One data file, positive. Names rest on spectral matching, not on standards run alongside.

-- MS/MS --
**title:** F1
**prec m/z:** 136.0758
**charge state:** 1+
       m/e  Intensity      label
    53.040         19 C4H5+ loss of C4H5NO
    65.039          7 C5H5+ loss of C3H5NO
    91.055         46 C7H7+ loss of CH3NO
    93.058          9
    93.071         23 C7H9+ loss of HNCO
    95.050         23 C6H7O+ loss of C2H3N
   105.045          9
   108.081         12 C7H10N+ loss of CO
   126.055         11
   136.076        100 C8H10NO+ precursor
Assignment: Ion formula C8H10NO+; adduct and structure open. CE 27.5.

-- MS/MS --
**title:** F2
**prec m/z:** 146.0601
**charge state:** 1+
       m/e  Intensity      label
    91.055         25 C7H7+ loss of C2HNO
   117.058          5
   118.065        100 C8H8N+ loss of CO
   146.060         17 C9H8NO+ precursor
Assignment: Ion formula C9H8NO+; adduct and structure open. CE 27.5.

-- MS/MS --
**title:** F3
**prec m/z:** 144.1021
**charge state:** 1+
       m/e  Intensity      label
    56.966          9
    60.082          8 C3H10N+ loss of C4H4O2
    67.055          8 C5H7+ loss of C2H7NO2
    70.066          8 C4H8N+ loss of C3H6O2
    84.081        100 C5H10N+ loss of C2H4O2
    85.065         15 C5H9O+ loss of C2H5NO
   102.969         15
   120.020          9
   120.979         10
   144.102          9 C7H14NO2+ precursor
Assignment: Ion formula C7H14NO2+; adduct and structure open. CE 27.5.

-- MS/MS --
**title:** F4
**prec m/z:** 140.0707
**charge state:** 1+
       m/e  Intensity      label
    53.040         26 C4H5+ loss of C3H5NO2
    67.055         46 C5H7+ loss of C2H3NO2
    94.066         56 C6H8N+ loss of CH2O2
    95.050         48 C6H7O+ loss of CH3NO
    98.976         32
   116.973         26
   116.986         30
   122.060        100 C7H8NO+ loss of H2O
   134.997         20
   140.071         53 C7H10NO2+ precursor
Assignment: Ion formula C7H10NO2+; adduct and structure open. CE 27.5.

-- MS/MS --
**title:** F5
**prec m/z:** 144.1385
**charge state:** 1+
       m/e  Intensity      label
    57.071         27 C4H9+ loss of C4H9NO
    60.082         61 C3H10N+ loss of C5H8O
    67.055         58 C5H7+ loss of C3H11NO
    71.050         14 C4H7O+ loss of C4H11N
    84.081         13 C5H10N+ loss of C3H8O
    85.029         18
    85.065        100 C5H9O+ loss of C3H9N
    98.097         50 C6H12N+ loss of C2H6O
    99.045         24
   144.138         42 C8H18NO+ precursor
Assignment: Ion formula C8H18NO+; adduct and structure open. CE 27.5.
Ranked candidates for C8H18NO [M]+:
  10% trimethyl(5-oxopentyl)azanium, C[N+](C)(C)CCCCC=O
  6% N,N,N-trimethyl-N-(4-oxopentyl)ammonium, CC(=O)CCC[N+](C)(C)C
  3% CC(CC=O)C[N+](C)(C)C (in silico)
  81% something else

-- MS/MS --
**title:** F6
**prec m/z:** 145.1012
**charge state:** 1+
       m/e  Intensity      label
    67.055         64 C5H7+ loss of C6H6
    71.050         15
    91.055         33 C7H7+ loss of C4H6
    99.045         30
   105.070         64 C8H9+ loss of C3H4
   115.055         19 C9H7+ loss of C2H6
   117.070         62 C9H9+ loss of C2H4
   129.070         16 C10H9+ loss of CH4
   130.078         46 C10H10+•
   145.101        100 C11H13+ precursor
Assignment: Ion formula C11H13+; adduct and structure open. CE 27.5.

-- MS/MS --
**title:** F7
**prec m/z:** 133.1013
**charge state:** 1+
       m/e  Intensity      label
    79.055         12 C6H7+ loss of C4H6
    91.055         25 C7H7+ loss of C3H6
    93.071          6 C7H9+ loss of C3H4
   103.055          7 C8H7+ loss of C2H6
   105.070         72 C8H9+ loss of C2H4
   115.055         10
   117.070         10 C9H9+ loss of CH4
   118.078         10  C9H10+•
   131.086          8
   133.101        100 C10H13+ precursor
Assignment: Ion formula C10H13+; adduct and structure open. CE 27.5.

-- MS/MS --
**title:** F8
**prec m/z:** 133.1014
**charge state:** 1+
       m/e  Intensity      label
    79.055         15 C6H7+ loss of C4H6
    91.055         29 C7H7+ loss of C3H6
    93.071          6 C7H9+ loss of C3H4
   103.055          8 C8H7+ loss of C2H6
   105.070         72 C8H9+ loss of C2H4
   115.055          8
   117.070         11 C9H9+ loss of CH4
   118.078         11  C9H10+•
   131.086         12
   133.101        100 C10H13+ precursor
Assignment: Ion formula C10H13+; adduct and structure open. Likely class: Benzene and substituted derivatives. CE 27.5.

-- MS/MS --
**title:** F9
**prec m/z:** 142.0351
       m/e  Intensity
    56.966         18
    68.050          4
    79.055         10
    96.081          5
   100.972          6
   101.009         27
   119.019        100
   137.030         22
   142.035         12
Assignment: No annotation. CE 27.5.

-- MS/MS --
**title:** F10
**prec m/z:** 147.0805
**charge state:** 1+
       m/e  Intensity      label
    65.039          7 C5H5+ loss of C5H6O
    79.055          5 C6H7+ loss of C4H4O
    91.055        100 C7H7+ loss of C3H4O
   103.055          5 C8H7+ loss of C2H4O
   105.070         32 C8H9+ loss of C2H2O
   117.070         13 C9H9+ loss of CH2O
   119.050         49 C8H7O+ loss of C2H4
   119.086         97 C9H11+ loss of CO
   132.058          7
   147.081         32 C10H11O+ precursor
Assignment: Ion formula C10H11O+; adduct and structure open. CE 27.5.

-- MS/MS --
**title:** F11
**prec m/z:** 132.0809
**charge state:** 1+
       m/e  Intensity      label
   105.070          9 C8H9+ loss of HCN
   115.055         17 C9H7+ loss of NH3
   117.058         56  C8H7N+•
   130.065          6
   132.081        100 C9H10N+ precursor
Assignment: Ion formula C9H10N+; adduct and structure open. CE 27.5.

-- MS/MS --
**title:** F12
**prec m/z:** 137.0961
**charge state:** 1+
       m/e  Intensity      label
    67.055         29 C5H7+ loss of C4H6O
    81.071          9 C6H9+ loss of C3H4O
    91.055         15 C7H7+ loss of C2H6O
    95.086         10 C7H11+ loss of C2H2O
   107.050         23 C7H7O+ loss of C2H6
   109.102         33 C8H13+ loss of CO
   119.086         16 C9H11+ loss of H2O
   121.065         10 C8H9O+ loss of CH4
   122.073        100 C8H10O+•
   137.096         95 C9H13O+ precursor
Assignment: Ion formula C9H13O+; adduct and structure open. CE 27.5.

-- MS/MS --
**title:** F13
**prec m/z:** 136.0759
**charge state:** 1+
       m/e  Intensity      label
    53.040         19 C4H5+ loss of C4H5NO
    65.039          7 C5H5+ loss of C3H5NO
    91.055         50 C7H7+ loss of CH3NO
    93.058          9
    93.071         20 C7H9+ loss of HNCO
    95.050         24 C6H7O+ loss of C2H3N
   105.045          6
   108.081         11 C7H10N+ loss of CO
   126.055          9
   136.076        100 C8H10NO+ precursor
Assignment: Ion formula C8H10NO+; adduct and structure open. CE 27.5.

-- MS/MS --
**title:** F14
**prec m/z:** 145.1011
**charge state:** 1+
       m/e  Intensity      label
    71.050         12
    91.055         23 C7H7+ loss of C4H6
    99.045         32
   100.076         16
   105.070         68 C8H9+ loss of C3H4
   115.055         14 C9H7+ loss of C2H6
   117.070         37 C9H9+ loss of C2H4
   129.070         13 C10H9+ loss of CH4
   130.078         44 C10H10+•
   145.101        100 C11H13+ precursor
Assignment: Ion formula C11H13+; adduct and structure open. CE 27.5.

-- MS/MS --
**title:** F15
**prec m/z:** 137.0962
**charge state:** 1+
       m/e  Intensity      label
    67.055         67 C5H7+ loss of C4H6O
    81.071         35 C6H9+ loss of C3H4O
    91.055         35 C7H7+ loss of C2H6O
    95.050         19 C6H7O+ loss of C3H6
   107.050         23 C7H7O+ loss of C2H6
   109.065         40 C7H9O+ loss of C2H4
   109.102         48 C8H13+ loss of CO
   119.086         19 C9H11+ loss of H2O
   122.073         88 C8H10O+•
   137.096        100 C9H13O+ precursor
Assignment: C9H13O+; most likely C9H12O as [M+H]+. No structure assigned. CE 27.5.
Ranked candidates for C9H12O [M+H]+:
  40% Mesitol, Cc1cc(C)c(O)c(C)c1
  20% 2,4,4-trimethylcyclohexa-2,5-dien-1-one, CC1=CC(C)(C)C=CC1=O
  6% 2,3,6-Trimethylphenol, Cc1ccc(C)c(O)c1C
  5% 3,4,5-trimethylphenol, Cc1cc(O)cc(C)c1C
  4% 2,3,5-trimethylphenol, Cc1cc(C)c(C)c(O)c1
  25% something else

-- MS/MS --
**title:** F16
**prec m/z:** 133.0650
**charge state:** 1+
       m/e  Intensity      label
    53.040         36 C4H5+ loss of C5H4O
    65.039         10 C5H5+ loss of C4H4O
    77.039         10 C6H5+ loss of C3H4O
    79.055        100 C6H7+ loss of C3H2O
    91.055         24 C7H7+ loss of C2H2O
    95.050         45 C6H7O+ loss of C3H2
   103.055         48 C8H7+ loss of CH2O
   105.045         14
   105.070         84 C8H9+ loss of CO
   133.065         35 C9H9O+ precursor
Assignment: Ion formula C9H9O+; adduct and structure open. CE 27.5.
Ranked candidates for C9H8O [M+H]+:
  4% 6-methyl-1-benzofuran, Cc1ccc2ccoc2c1
  3% 4-Methylbenzofuran, Cc1cccc2occc12
  3% 5-methyl-1-benzofuran, Cc1ccc2occc2c1
  90% something else

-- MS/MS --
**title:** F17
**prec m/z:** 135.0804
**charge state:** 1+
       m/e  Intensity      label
    65.040          4 C5H5+ loss of C4H6O
    79.055         27 C6H7+ loss of C3H4O
    91.055         49 C7H7+ loss of C2H4O
    93.070         10 C7H9+ loss of C2H2O
    95.050          4 C6H7O+ loss of C3H4
   105.070         15 C8H9+ loss of CH2O
   107.086         23 C8H11+ loss of CO
   109.065          5 C7H9O+ loss of C2H2
   115.055          9
   135.081        100 C9H11O+ precursor
Assignment: Ion formula C9H11O+; adduct and structure open. CE 27.5.

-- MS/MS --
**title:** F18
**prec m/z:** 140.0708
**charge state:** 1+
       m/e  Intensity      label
    56.966         24
    67.055        100 C5H7+ loss of C2H3NO2
    95.050         82 C6H7O+ loss of CH3NO
    98.976         65
   112.076         50 C6H10NO+ loss of CO
   113.060         40 C6H9O2+ loss of HCN
   116.973         23
   116.986         64
   134.997         39
   140.071         23 C7H10NO2+ precursor
Assignment: Ion formula C7H10NO2+; adduct and structure open. CE 27.5.

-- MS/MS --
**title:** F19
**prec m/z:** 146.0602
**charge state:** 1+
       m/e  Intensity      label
    91.055         24 C7H7+ loss of C2HNO
   117.058          5
   118.065        100 C8H8N+ loss of CO
   146.060         10 C9H8NO+ precursor
Assignment: Ion formula C9H8NO+; adduct and structure open. CE 27.5.

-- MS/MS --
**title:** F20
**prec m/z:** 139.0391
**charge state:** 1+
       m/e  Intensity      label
    65.039         55 C5H5+ loss of C2H2O3
    93.034         33 C6H5O+ loss of CH2O2
   111.044         74 C6H7O2+ loss of CO
   121.029        100 C7H5O2+ loss of H2O
   139.039          8 C7H7O3+ precursor
Assignment: C7H7O3+; most likely C7H6O3 as [M+H]+. No structure assigned. CE 27.5.
Ranked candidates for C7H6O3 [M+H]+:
  11% O=c1ccc(O)ccc1O (in silico)
  7% 2,4-Dihydroxybenzaldehyde, O=Cc1ccc(O)cc1O
  6% 3,6-dihydroxycyclohepta-2,4,6-trien-1-one, O=c1cc(O)ccc(O)c1
  6% 4,6-dihydrofuro[3,2-c]pyran-2-one, O=C1C=C2COCC=C2O1
  70% something else

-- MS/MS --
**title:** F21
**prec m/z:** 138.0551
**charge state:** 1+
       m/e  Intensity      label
    65.039          2 C5H5+ loss of C2H3NO2
    67.055          2 C5H7+ loss of C2HNO2
    78.035          4 C5H4N+ loss of C2H4O2
    79.042          1
    96.045         22 C5H6NO+ loss of C2H2O
   108.045          5 C6H6NO+ loss of CH2O
   110.061          2 C6H8NO+ loss of CO
   111.044          2
   124.040          4 C6H6NO2+ loss of CH2
   138.055        100 C7H8NO2+ precursor
Assignment: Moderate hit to Methyl nicotinate, COC(=O)c1cccnc1; C7H7NO2 as [M+H]+. The formula is firmer than the structure. CE 27.5.

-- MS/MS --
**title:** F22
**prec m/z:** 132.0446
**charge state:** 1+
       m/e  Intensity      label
    53.040          6
    86.097          4
    95.050          8
   104.050         72 C7H6N+ loss of CO
   132.045        100 C8H6NO+ precursor
Assignment: Ion formula C8H6NO+; adduct and structure open. CE 27.5.

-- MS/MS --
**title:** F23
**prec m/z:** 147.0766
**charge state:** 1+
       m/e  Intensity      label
    84.045        100 C4H6NO+ loss of CH5NO2
    84.081         18
    91.055          5
   102.056          6 C4H8NO2+ loss of CH3NO
   119.050          7
   130.050         24 C5H8NO3+ loss of NH3
Assignment: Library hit: Glutamine; C5H10N2O3; [M+H]+; N=C(O)CCC(N)C(=O)O. Stereochemistry is not determined. CE 27.5.

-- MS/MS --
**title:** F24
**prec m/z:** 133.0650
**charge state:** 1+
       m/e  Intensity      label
    55.019          4 C3H3O+ loss of C6H6
    79.055         19 C6H7+ loss of C3H2O
    90.047          4
    91.055          6 C7H7+ loss of C2H2O
   103.055         17 C8H7+ loss of CH2O
   105.070        100 C8H9+ loss of CO
   115.054          6 C9H7+ loss of H2O
   118.042         14  C8H6O+•
   133.065         94 C9H9O+ precursor
Assignment: C9H9O+; most likely C9H8O as [M+H]+. No structure assigned. CE 27.5.
Ranked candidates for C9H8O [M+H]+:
  4% 6-methyl-1-benzofuran, Cc1ccc2ccoc2c1
  3% 4-Methylbenzofuran, Cc1cccc2occc12
  3% 5-methyl-1-benzofuran, Cc1ccc2occc2c1
  90% something else

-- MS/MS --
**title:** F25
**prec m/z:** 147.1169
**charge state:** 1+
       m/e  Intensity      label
    55.055         11 C4H7+ loss of C7H8
    67.055         16 C5H7+ loss of C6H8
    79.055         16 C6H7+ loss of C5H8
    81.071         11 C6H9+ loss of C5H6
    91.055         69 C7H7+ loss of C4H8
   101.079          8
   105.070        100 C8H9+ loss of C3H6
   117.070         13 C9H9+ loss of C2H6
   119.086         73 C9H11+ loss of C2H4
   147.117         45 C11H15+ precursor
Assignment: Ion formula C11H15+; adduct and structure open. CE 27.5.

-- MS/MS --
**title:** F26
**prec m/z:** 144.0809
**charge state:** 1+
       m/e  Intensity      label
    71.050          3
    85.029          3
    91.055          3 C7H7+ loss of C3H3N
    98.061          4
    99.045          6
   103.055          6 C8H7+ loss of C2H3N
   115.055          6 C9H7+ loss of CH3N
   117.070          8 C9H9+ loss of HCN
   128.050          5 C9H6N+ loss of CH4
   144.081        100 C10H10N+ precursor
Assignment: Ion formula C10H10N+; adduct and structure open. CE 27.5.

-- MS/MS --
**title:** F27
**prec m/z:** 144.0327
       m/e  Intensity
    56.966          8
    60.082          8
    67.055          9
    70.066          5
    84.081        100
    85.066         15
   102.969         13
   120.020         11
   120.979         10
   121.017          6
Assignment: Not annotated. CE 27.5.

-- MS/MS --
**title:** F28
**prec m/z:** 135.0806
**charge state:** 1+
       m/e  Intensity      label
    79.055         66 C6H7+ loss of C3H4O
    91.055        100 C7H7+ loss of C2H4O
    93.070         83 C7H9+ loss of C2H2O
    95.050         19 C6H7O+ loss of C3H4
   105.070         30 C8H9+ loss of CH2O
   107.050         25 C7H7O+ loss of C2H4
   107.086         85 C8H11+ loss of CO
   117.070         17 C9H9+ loss of H2O
   119.086         16
   135.081         63 C9H11O+ precursor
Assignment: Ion formula C9H11O+; adduct and structure open. CE 27.5.

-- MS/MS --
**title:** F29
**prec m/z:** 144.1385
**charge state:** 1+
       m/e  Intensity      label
    57.071         26 C4H9+ loss of C4H9NO
    58.066          5 C3H8N+ loss of C5H10O
    60.082         57 C3H10N+ loss of C5H8O
    67.055         55 C5H7+ loss of C3H11NO
    70.066          5 C4H8N+ loss of C4H10O
    84.082          9 C5H10N+ loss of C3H8O
    85.065        100 C5H9O+ loss of C3H9N
    98.097         13 C6H12N+ loss of C2H6O
   120.020          6
   144.138         44 C8H18NO+ precursor
Assignment: Ion formula C8H18NO+; adduct and structure open. CE 27.5.
Ranked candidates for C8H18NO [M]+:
  10% trimethyl(5-oxopentyl)azanium, C[N+](C)(C)CCCCC=O
  6% N,N,N-trimethyl-N-(4-oxopentyl)ammonium, CC(=O)CCC[N+](C)(C)C
  3% CC(CC=O)C[N+](C)(C)C (in silico)
  81% something else

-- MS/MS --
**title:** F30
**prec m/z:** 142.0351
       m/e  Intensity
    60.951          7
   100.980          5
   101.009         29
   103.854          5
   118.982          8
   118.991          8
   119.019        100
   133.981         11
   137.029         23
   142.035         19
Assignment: No confident match or formula. CE 27.5.

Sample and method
Organism listed for the study: Perilla frutescens
Mass spectrometer: Q Exactive
Project: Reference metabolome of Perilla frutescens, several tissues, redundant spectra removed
